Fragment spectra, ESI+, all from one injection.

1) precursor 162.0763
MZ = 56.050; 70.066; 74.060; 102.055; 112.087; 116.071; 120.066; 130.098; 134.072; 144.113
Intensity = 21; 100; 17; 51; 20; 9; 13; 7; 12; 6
Likely formula C6H11NO4 ([M+H]+, ion C6H12NO4+). Likely class: Carboxylic acids and derivatives. Estimated probability 0.95. Eluted at 0.3 min.
Annotated peaks: 120.066 = C4H10NO3+ (C2H2O lost); 116.071 = C5H10NO2+ (CH2O2 lost); 102.055 = C4H8NO2+ (C2H4O2 lost); 74.060 = C3H8NO+ (C3H4O3 lost); 70.066 = C4H8N+ (C2H4O4 lost); 56.050 = C3H6N+ (C3H6O4 lost)

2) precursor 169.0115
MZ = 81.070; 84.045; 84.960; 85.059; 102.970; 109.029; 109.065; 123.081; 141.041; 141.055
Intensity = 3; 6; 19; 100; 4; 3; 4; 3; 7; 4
Unknown. Eluted at 0.3 min.

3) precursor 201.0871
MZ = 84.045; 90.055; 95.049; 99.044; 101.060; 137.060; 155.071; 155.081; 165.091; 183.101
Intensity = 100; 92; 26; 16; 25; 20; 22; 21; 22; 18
Composition C8H13N2O4+; not identified further. Likely class: Carboxylic acids and derivatives. Estimated probability 1.00. Eluted at 0.4 min.
Annotated peaks: 101.060 = C5H9O2+ (C3H4N2O2 lost); 99.044 = C5H7O2+ (C3H6N2O2 lost); 95.049 = C6H7O+ (C2H6N2O3 lost); 90.055 = C3H8NO2+ (C5H5NO2 lost); 84.045 = C4H6NO+ (C4H7NO3 lost)

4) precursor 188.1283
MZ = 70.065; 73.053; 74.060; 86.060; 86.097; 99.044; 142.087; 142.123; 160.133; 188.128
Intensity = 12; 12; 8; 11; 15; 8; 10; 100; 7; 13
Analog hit: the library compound | CCC(=O)NC(C(=O)O)C(C)C | [M+H]+ | delta +14.0157 | +CH2. 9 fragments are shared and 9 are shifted. Ion C9H18NO3+, neutral C9H17NO3. The link is tentative. Eluted at 0.4 min.
Annotated peaks: 188.128 = C9H18NO3+ precursor; 160.133 = C8H18NO2+ (CO lost); 142.123 = C8H16NO+ (CH2O2 lost); 142.087 = C7H12NO2+ (C2H6O lost); 99.044 = C5H7O2+ (C4H11NO lost); 86.097 = C5H12N+ (C4H6O3 lost); 86.060 = C4H8NO+ (C5H10O2 lost); 74.060 = C3H8NO+ (C6H10O2 lost); 70.065 = C4H8N+ (C5H10O3 lost)

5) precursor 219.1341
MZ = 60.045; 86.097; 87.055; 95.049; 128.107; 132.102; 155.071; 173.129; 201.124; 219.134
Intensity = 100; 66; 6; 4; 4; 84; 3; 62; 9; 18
Neutral formula C9H18N2O4 ([M+H]+); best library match Serylleucine, SMILES CC(C)CC(NC(=O)C(N)CO)C(=O)O. Regioisomers cannot be ruled out by MS2. Class: Carboxylic acids and derivatives. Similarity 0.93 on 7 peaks. Eluted at 0.5 min.
Annotated peaks: 219.134 = C9H19N2O4+ precursor; 201.124 = C9H17N2O3+ (H2O lost); 173.129 = C8H17N2O2+ (CH2O2 lost); 132.102 = C6H14NO2+ (C3H5NO2 lost); 128.107 = C7H14NO+ (C2H5NO3 lost); 87.055 = C3H7N2O+ (C6H12O3 lost); 86.097 = C5H12N+ (C4H7NO4 lost); 60.045 = C2H6NO+ (C7H13NO3 lost)

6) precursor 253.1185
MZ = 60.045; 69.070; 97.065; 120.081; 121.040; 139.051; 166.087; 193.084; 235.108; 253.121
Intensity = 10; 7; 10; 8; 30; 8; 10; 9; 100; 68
Unknown. Eluted at 0.7 min.

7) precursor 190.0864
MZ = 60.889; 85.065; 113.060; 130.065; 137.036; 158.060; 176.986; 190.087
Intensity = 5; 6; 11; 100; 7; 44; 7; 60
Likely formula C11H11NO2 ([M+H]+, ion C11H12NO2+). Estimated probability 0.99. Eluted at 0.8 min.
Annotated peaks: 190.087 = C11H12NO2+ precursor; 158.060 = C10H8NO+ (CH4O lost); 130.065 = C9H8N+ (C2H4O2 lost); 113.060 = C6H9O2+ (C5H3N lost); 85.065 = C5H9O+ (C6H3NO lost)
Chance of each structure for C11H11NO2 [M+H]+: Indole-3-propionic acid, O=C(O)CCc1c[nH]c2ccccc12 0.11; none of these 0.89

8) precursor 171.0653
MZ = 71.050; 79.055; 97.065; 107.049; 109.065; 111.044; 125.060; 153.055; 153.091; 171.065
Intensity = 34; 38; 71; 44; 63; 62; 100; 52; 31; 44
Level 3: related to the [M+H]+ ion of Hydroxyphenyllactic acid, O=C(O)C(O)Cc1ccc(O)cc1, with -C (-12.0000 Da). 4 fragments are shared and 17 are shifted. That gives C8H10O4 ([M+H]+). The formula is firmer than the structure. Eluted at 0.8 min.
Annotated peaks: 171.065 = C8H11O4+ precursor; 153.055 = C8H9O3+ (H2O lost); 125.060 = C7H9O2+ (CH2O2 lost); 111.044 = C6H7O2+ (C2H4O2 lost); 109.065 = C7H9O+ (CH2O3 lost); 107.049 = C7H7O+ (CH2O2 + H2O lost); 97.065 = C6H9O+ (C2H2O3 lost); 79.055 = C6H7+ (C2H4O4 lost); 71.050 = C4H7O+ (C4H4O3 lost)

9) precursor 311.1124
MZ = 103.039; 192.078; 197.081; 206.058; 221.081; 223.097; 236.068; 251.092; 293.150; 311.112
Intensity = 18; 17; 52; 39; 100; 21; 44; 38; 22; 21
Composition C15H19O7+; not identified further. Estimated probability 0.99. Eluted at 1.9 min.
Annotated peaks: 311.112 = C15H19O7+ precursor; 251.092 = C13H15O5+ (C2H4O2 lost); 236.068 = C12H12O5+•; 223.097 = C12H15O4+ (C3H4O3 lost); 221.081 = C12H13O4+ (C3H6O3 lost); 206.058 = C11H10O4+•; 197.081 = C10H13O4+ (C5H6O3 lost); 192.078 = C11H12O3+•; 103.039 = C4H7O3+

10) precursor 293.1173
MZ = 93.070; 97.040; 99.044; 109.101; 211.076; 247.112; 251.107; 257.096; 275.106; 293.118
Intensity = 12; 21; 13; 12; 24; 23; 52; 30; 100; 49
Composition C19H17O3+; not identified further. Estimated probability 1.00. Eluted at 2.2 min.
Annotated peaks: 293.118 = C19H17O3+ precursor; 275.106 = C19H15O2+ (H2O lost); 257.096 = C19H13O+ (2 H2O lost); 251.107 = C17H15O2+ (C2H2O lost); 247.112 = C18H15O+ (CH2O2 lost); 211.076 = C14H11O2+ (C5H6O lost); 99.044 = C5H7O2+ (C14H10O lost); 93.070 = C7H9+

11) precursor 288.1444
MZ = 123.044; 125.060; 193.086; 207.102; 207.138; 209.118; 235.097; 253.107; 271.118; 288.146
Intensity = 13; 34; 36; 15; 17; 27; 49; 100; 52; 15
Composition C13H22NO6+; not identified further. Estimated probability 1.00. Eluted at 2.3 min.
Annotated peaks: 288.146 = C13H22NO6+ precursor; 271.118 = C13H19O6+ (NH3 lost); 253.107 = C13H17O5+ (H2O + NH3 lost); 235.097 = C13H15O4+ (2 H2O + NH3 lost); 209.118 = C12H17O3+ (CH5NO3 lost); 207.102 = C12H15O3+ (CH7NO3 lost); 193.086 = C11H13O3+ (C2H9NO3 lost); 125.060 = C7H9O2+ (C6H13NO4 lost); 123.044 = C7H7O2+ (C6H15NO4 lost)

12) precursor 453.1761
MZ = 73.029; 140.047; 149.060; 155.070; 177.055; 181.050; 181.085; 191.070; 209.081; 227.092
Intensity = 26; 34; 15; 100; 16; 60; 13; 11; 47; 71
Composition C22H29O10+; not identified further. Likely class: Organooxygen compounds. Estimated probability 1.00. Eluted at 2.7 min.
Annotated peaks: 227.092 = C11H15O5+; 209.081 = C11H13O4+; 191.070 = C11H11O3+; 181.050 = C9H9O4+; 177.055 = C10H9O3+; 155.070 = C8H11O3+; 149.060 = C9H9O2+; 140.047 = C7H8O3+•; 73.029 = C3H5O2+

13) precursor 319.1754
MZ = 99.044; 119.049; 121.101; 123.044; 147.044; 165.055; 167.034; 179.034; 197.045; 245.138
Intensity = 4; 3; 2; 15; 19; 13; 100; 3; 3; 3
Composition C15H27O7+; not identified further. This ion alone may not settle the call. Estimated probability 0.95. Eluted at 3.0 min.
Annotated peaks: 167.034 = C8H7O4+ (C7H20O3 lost); 165.055 = C9H9O3+ (C6H18O4 lost); 147.044 = C9H7O2+ (C6H20O5 lost); 123.044 = C7H7O2+ (C8H20O5 lost); 99.044 = C5H7O2+

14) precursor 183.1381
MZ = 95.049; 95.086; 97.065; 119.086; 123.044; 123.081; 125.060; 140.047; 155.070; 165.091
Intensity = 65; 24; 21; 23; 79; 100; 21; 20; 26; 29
Composition C11H19O2+; not identified further. Estimated probability 0.99. Eluted at 3.0 min.
Annotated peaks: 125.060 = C7H9O2+ (C4H10 lost); 119.086 = C9H11+ (C2H8O2 lost); 97.065 = C6H9O+ (C5H10O lost); 95.086 = C7H11+ (C4H8O2 lost); 95.049 = C6H7O+ (C5H12O lost)

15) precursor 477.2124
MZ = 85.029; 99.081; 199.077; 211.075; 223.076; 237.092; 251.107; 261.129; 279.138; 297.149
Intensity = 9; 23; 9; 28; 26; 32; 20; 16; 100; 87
Likely formula C25H32O9 ([M+H]+, ion C25H33O9+). Estimated probability 0.97. Eluted at 3.1 min.
Annotated peaks: 297.149 = C19H21O3+ (C6H12O6 lost); 279.138 = C19H19O2+ (C6H14O7 lost); 261.129 = C19H17O+; 251.107 = C17H15O2+; 237.092 = C16H13O2+; 223.076 = C15H11O2+; 211.075 = C14H11O2+; 199.077 = C13H11O2+; 99.081 = C6H11O+; 85.029 = C4H5O2+

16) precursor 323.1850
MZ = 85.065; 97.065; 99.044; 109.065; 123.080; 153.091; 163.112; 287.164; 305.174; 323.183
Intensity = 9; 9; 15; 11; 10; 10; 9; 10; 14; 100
Not annotated. Eluted at 3.3 min.

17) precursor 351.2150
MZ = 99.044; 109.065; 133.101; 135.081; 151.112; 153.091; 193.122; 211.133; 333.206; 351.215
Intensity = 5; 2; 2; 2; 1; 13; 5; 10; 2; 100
Ion formula probably C18H32NaO5+. This ion alone may not settle the call. Estimated probability 0.58. Eluted at 3.5 min.
Annotated peaks: 351.215 = C18H32NaO5+ precursor; 211.133 = C12H19O3+ (C6H13NaO2 lost); 193.122 = C12H17O2+ (C6H15NaO3 lost); 153.091 = C9H13O2+ (C9H19NaO3 lost); 151.112 = C10H15O+; 135.081 = C9H11O+; 133.101 = C10H13+; 109.065 = C7H9O+; 99.044 = C5H7O2+

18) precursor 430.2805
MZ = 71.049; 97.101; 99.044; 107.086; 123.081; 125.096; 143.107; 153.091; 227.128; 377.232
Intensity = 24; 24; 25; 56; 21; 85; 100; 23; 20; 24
Likely formula C22H36O7 ([M+NH4]+, ion C22H40NO7+). Estimated probability 0.95. Eluted at 3.8 min.
Annotated peaks: 377.232 = C22H33O5+ (2 H2O + NH3 lost); 227.128 = C12H19O4+; 153.091 = C9H13O2+; 143.107 = C8H15O2+; 125.096 = C8H13O+; 107.086 = C8H11+; 99.044 = C5H7O2+; 97.101 = C7H13+; 71.049 = C4H7O+

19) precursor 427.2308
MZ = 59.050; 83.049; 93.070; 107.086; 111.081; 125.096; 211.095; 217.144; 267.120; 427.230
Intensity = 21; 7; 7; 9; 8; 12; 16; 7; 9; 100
Likely formula C20H36O8 ([M+Na]+, ion C20H36NaO8+). Estimated probability 0.92. Eluted at 3.8 min.
Annotated peaks: 427.230 = C20H36NaO8+ precursor; 217.144 = C11H21O4+; 211.095 = C9H16NaO4+; 125.096 = C8H13O+; 111.081 = C7H11O+; 107.086 = C8H11+; 93.070 = C7H9+; 83.049 = C5H7O+; 59.050 = C3H7O+

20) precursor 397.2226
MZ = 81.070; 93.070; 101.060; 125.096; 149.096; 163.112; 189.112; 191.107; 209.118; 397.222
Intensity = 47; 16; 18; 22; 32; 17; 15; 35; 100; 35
Composition C21H33O7+; not identified further. This ion alone may not settle the call. Estimated probability 0.91. Eluted at 3.9 min.
Annotated peaks: 397.222 = C21H33O7+ precursor; 209.118 = C12H17O3+ (C9H16O4 lost); 191.107 = C12H15O2+; 189.112 = C9H17O4+; 163.112 = C11H15O+; 149.096 = C10H13O+; 125.096 = C8H13O+; 101.060 = C5H9O2+; 93.070 = C7H9+; 81.070 = C6H9+

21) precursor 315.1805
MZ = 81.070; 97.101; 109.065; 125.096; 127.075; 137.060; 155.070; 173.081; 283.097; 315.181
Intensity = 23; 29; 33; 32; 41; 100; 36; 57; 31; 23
Composition C16H27O6+; not identified further. Estimated probability 0.93. Eluted at 3.9 min.
Annotated peaks: 315.181 = C16H27O6+ precursor; 173.081 = C8H13O4+ (C8H14O2 lost); 155.070 = C8H11O3+ (C8H16O3 lost); 137.060 = C8H9O2+ (C8H18O4 lost); 127.075 = C7H11O2+ (C9H16O4 lost); 125.096 = C8H13O+ (C8H14O5 lost); 109.065 = C7H9O+; 97.101 = C7H13+; 81.070 = C6H9+

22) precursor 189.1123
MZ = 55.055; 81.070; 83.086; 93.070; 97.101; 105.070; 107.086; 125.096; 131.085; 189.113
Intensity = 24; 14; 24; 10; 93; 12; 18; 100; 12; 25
Composition C9H17O4+; not identified further. Likely class: Fatty Acyls. Estimated probability 1.00. Eluted at 4.0 min.
Annotated peaks: 189.113 = C9H17O4+ precursor; 125.096 = C8H13O+ (CH2O2 + H2O lost); 107.086 = C8H11+ (CH6O4 lost); 105.070 = C8H9+ (CH8O4 lost); 97.101 = C7H13+ (C2H4O4 lost); 93.070 = C7H9+ (C2H8O4 lost); 83.086 = C6H11+ (C3H6O4 lost); 81.070 = C6H9+ (C3H8O4 lost); 55.055 = C4H7+ (C5H10O4 lost)

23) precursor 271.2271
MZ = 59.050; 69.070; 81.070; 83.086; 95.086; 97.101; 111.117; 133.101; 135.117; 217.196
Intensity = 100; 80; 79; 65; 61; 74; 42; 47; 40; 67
Likely formula C16H30O3 ([M+H]+, ion C16H31O3+). Estimated probability 0.85. Eluted at 4.1 min.
Annotated peaks: 217.196 = C16H25+ (3 H2O lost); 135.117 = C10H15+ (C6H16O3 lost); 133.101 = C10H13+ (C6H18O3 lost); 111.117 = C8H15+ (C8H16O3 lost); 97.101 = C7H13+ (C9H18O3 lost); 95.086 = C7H11+ (C9H20O3 lost); 83.086 = C6H11+ (C10H20O3 lost); 81.070 = C6H9+ (C10H22O3 lost); 69.070 = C5H9+; 59.050 = C3H7O+

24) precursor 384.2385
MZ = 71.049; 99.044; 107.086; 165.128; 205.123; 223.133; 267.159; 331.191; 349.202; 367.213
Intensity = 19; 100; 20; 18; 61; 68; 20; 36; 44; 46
Likely formula C20H30O6 ([M+NH4]+, ion C20H34NO6+). Estimated probability 0.94. Eluted at 4.1 min.
Annotated peaks: 367.213 = C20H31O6+ (NH3 lost); 349.202 = C20H29O5+ (H2O + NH3 lost); 331.191 = C20H27O4+ (2 H2O + NH3 lost); 267.159 = C15H23O4+ (C5H11NO2 lost); 223.133 = C13H19O3+ (C7H15NO3 lost); 205.123 = C13H17O2+ (C7H17NO4 lost); 165.128 = C11H17O+; 107.086 = C8H11+; 99.044 = C5H7O2+; 71.049 = C4H7O+

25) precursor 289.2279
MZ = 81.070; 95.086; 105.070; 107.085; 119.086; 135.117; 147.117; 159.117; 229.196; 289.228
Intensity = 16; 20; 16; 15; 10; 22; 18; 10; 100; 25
Composition C18H29N2O+; not identified further. Estimated probability 0.96. Eluted at 4.1 min.
Annotated peaks: 289.228 = C18H29N2O+ precursor; 229.196 = C17H25+ (CH4N2O lost); 159.117 = C12H15+ (C6H14N2O lost); 147.117 = C11H15+ (C7H14N2O lost); 135.117 = C10H15+ (C8H14N2O lost); 119.086 = C9H11+ (C9H18N2O lost); 107.085 = C8H11+ (C10H18N2O lost); 105.070 = C8H9+ (C10H20N2O lost); 95.086 = C7H11+ (C11H18N2O lost); 81.070 = C6H9+

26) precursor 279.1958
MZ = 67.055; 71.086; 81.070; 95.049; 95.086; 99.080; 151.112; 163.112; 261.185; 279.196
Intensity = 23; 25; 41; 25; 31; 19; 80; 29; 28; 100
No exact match. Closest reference: FA 18:3;O ([M+H]+ 295.2268), shifted by -16.0313 (-CH4). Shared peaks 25, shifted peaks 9. Ion C17H27O3+, neutral C17H26O3. The scaffold is a hypothesis. Eluted at 4.3 min.
Annotated peaks: 279.196 = C17H27O3+ precursor; 261.185 = C17H25O2+ (H2O lost); 163.112 = C11H15O+ (C6H12O2 lost); 151.112 = C10H15O+ (C7H12O2 lost); 99.080 = C6H11O+ (C11H16O2 lost); 95.086 = C7H11+ (C10H16O3 lost); 95.049 = C6H7O+ (C11H20O2 lost); 81.070 = C6H9+ (C11H18O3 lost); 71.086 = C5H11+; 67.055 = C5H7+

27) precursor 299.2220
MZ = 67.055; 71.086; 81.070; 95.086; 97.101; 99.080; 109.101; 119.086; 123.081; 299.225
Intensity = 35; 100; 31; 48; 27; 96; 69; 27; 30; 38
Composition C17H31O4+; not identified further. Estimated probability 1.00. Eluted at 4.5 min.
Annotated peaks: 299.225 = C17H31O4+ precursor; 119.086 = C9H11+ (C8H20O4 lost); 109.101 = C8H13+ (C9H18O4 lost); 99.080 = C6H11O+; 97.101 = C7H13+; 95.086 = C7H11+; 81.070 = C6H9+; 71.086 = C5H11+; 67.055 = C5H7+

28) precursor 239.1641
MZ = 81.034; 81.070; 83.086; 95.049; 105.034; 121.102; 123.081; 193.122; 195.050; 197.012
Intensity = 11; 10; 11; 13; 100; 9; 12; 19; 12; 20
Likely formula C14H22O3 ([M+H]+, ion C14H23O3+). Estimated probability 0.91. Eluted at 4.9 min.
Annotated peaks: 193.122 = C12H17O2+ (C2H6O lost); 121.102 = C9H13+ (C5H10O3 lost); 105.034 = C7H5O+ (C7H18O2 lost); 95.049 = C6H7O+ (C8H16O2 lost); 83.086 = C6H11+ (C8H12O3 lost); 81.070 = C6H9+ (C8H14O3 lost); 81.034 = C5H5O+ (C9H18O2 lost)
Chance of each structure for C14H22O3 [M+H]+: CCOC(=O)CCCCCCCc1ccco1 (in silico) 0.13; none of these 0.87

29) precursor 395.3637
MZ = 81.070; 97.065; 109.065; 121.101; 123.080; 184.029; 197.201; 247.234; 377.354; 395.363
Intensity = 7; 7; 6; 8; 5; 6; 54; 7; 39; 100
Ion formula probably C24H47N2O2+. Estimated probability 0.87. Eluted at 5.1 min.
Annotated peaks: 395.363 = C24H47N2O2+ precursor; 377.354 = C24H45N2O+ (H2O lost); 197.201 = C12H25N2+ (C12H22O2 lost); 121.101 = C9H13+; 109.065 = C7H9O+; 97.065 = C6H9O+; 81.070 = C6H9+

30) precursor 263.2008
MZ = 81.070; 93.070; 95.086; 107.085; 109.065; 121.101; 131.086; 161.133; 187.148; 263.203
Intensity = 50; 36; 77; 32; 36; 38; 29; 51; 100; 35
Composition C17H27O2+; not identified further. Estimated probability 1.00. Eluted at 5.5 min.
Annotated peaks: 263.203 = C17H27O2+ precursor; 187.148 = C14H19+ (C3H8O2 lost); 161.133 = C12H17+ (C5H10O2 lost); 131.086 = C10H11+ (C7H16O2 lost); 121.101 = C9H13+ (C8H14O2 lost); 109.065 = C7H9O+ (C10H18O lost); 107.085 = C8H11+ (C9H16O2 lost); 95.086 = C7H11+ (C10H16O2 lost); 93.070 = C7H9+ (C10H18O2 lost); 81.070 = C6H9+ (C11H18O2 lost)

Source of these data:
Species: Homo sapiens
Instrument: Q Exactive
Material: skin swab
Project: Pharm vs Control Skin study
Repository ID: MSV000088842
